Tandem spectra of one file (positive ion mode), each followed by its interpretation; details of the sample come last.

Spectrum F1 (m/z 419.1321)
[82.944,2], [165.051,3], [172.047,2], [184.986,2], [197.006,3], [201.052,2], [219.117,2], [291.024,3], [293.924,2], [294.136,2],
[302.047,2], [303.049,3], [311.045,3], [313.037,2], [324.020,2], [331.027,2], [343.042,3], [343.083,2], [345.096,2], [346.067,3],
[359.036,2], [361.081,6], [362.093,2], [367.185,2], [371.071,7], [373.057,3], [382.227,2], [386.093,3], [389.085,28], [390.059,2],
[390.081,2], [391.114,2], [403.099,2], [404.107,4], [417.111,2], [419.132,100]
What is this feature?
Assigned ions: 389.085 C19H17O9+, 371.071 C19H15O8+, 303.049 C15H11O7+. Likely formula C21H22O9 ([M+H]+, ion C21H23O9+). Class: Flavonoids. Confidence 0.95. Eluted at 381 s.
Possible structures for C21H22O9 [M+H]+ (probability): Natsudaidain, COc1ccc(-c2oc3c(OC)c(OC)c(OC)c(OC)c3c(=O)c2O)cc1OC, p=0.18; 8-Hydroxy-3,5,7,3',4',5'-hexamethoxyflavone, COc1cc(-c2oc3c(O)c(OC)cc(OC)c3c(=O)c2OC)cc(OC)c1OC, p=0.03; not listed, p=0.79

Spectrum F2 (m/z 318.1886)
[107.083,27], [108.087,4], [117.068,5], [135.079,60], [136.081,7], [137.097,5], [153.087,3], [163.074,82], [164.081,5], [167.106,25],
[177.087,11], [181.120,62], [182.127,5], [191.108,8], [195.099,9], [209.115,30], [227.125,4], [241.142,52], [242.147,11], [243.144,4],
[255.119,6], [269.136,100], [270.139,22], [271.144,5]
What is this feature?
Fragments: 269.136 C14H21O5+, 181.120 C11H17O2+, 163.074 C10H11O2+. Likely formula C15H24O6 ([M+NH4]+, ion C15H28NO6+). Confidence 0.96. Eluted at 349 s.

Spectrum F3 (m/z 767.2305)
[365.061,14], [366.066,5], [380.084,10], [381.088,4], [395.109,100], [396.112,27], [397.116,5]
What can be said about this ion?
The ion is C40H40NaO14+. Class: Flavonoids. Confidence 1.00. Eluted at 343 s.

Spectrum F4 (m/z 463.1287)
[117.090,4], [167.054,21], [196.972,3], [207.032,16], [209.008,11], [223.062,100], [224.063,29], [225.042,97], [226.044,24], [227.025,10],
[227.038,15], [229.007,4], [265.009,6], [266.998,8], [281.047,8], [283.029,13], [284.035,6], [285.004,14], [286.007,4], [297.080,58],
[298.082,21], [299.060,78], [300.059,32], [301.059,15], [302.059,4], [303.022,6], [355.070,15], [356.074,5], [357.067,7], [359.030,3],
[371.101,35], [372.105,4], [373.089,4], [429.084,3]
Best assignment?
Fragments: 209.008 C7H7F2O3S+, 117.090 C6H13O2+. The ion is C23H22F3N2O3S+. Confidence 0.92. Eluted at 552 s.

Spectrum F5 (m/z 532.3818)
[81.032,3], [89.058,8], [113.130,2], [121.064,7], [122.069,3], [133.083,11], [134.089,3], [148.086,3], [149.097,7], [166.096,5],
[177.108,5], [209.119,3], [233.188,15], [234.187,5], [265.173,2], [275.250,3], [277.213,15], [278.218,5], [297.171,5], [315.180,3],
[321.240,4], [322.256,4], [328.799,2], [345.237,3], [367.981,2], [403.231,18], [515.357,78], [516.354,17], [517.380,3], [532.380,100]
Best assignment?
Peaks explained: 515.357 C28H51O8+, 403.231 C20H35O8+. The ion is C28H54NO8+. Class: Benzene and substituted derivatives. Confidence 1.00. Eluted at 524 s.

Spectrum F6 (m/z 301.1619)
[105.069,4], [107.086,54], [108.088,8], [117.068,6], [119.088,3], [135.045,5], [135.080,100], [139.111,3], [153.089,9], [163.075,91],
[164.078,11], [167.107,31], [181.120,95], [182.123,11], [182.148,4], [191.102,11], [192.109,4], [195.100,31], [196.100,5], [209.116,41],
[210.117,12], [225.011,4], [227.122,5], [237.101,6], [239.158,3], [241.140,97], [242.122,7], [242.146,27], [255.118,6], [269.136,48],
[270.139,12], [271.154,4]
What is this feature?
Peaks explained: 241.140 C13H21O4+, 135.080 C9H11O+. Likely formula C15H24O6 ([M+H]+, ion C15H25O6+). Confidence 0.97. Eluted at 339 s.

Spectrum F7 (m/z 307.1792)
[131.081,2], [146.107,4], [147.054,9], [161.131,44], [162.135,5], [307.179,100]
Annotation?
Assigned ions: 161.131 C12H17+, 147.054 C8H7N2O+. [M+H]+, C20H22N2O, C(Cc1ccc(C(C)(C)C)cc1)Oc1ncnc2ccccc12, Fenazaquin [level 2] Isomers are not excluded. Belongs to Organoheterocyclic compounds > Diazanaphthalenes. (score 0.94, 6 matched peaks). Eluted at 495 s.

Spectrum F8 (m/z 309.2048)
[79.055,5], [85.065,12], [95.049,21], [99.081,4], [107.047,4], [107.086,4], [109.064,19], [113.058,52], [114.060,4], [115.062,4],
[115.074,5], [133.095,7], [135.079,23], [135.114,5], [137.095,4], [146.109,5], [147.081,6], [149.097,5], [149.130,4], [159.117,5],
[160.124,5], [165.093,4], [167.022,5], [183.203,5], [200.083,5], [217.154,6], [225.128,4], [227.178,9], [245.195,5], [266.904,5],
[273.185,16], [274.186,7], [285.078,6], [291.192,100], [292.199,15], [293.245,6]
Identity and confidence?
Fragments: 291.192 C18H27O3+, 273.185 C18H25O2+, 135.079 C9H11O+, 113.058 C6H9O2+, 109.064 C7H9O+, 95.049 C6H7O+. Ion formula probably C18H29O4+. Confidence 0.83. Eluted at 325 s.

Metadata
Sample origin: Citrus sinensis
MS platform: maXis 4G
Sample: extract: ethanol (100%); material: leaf
Title: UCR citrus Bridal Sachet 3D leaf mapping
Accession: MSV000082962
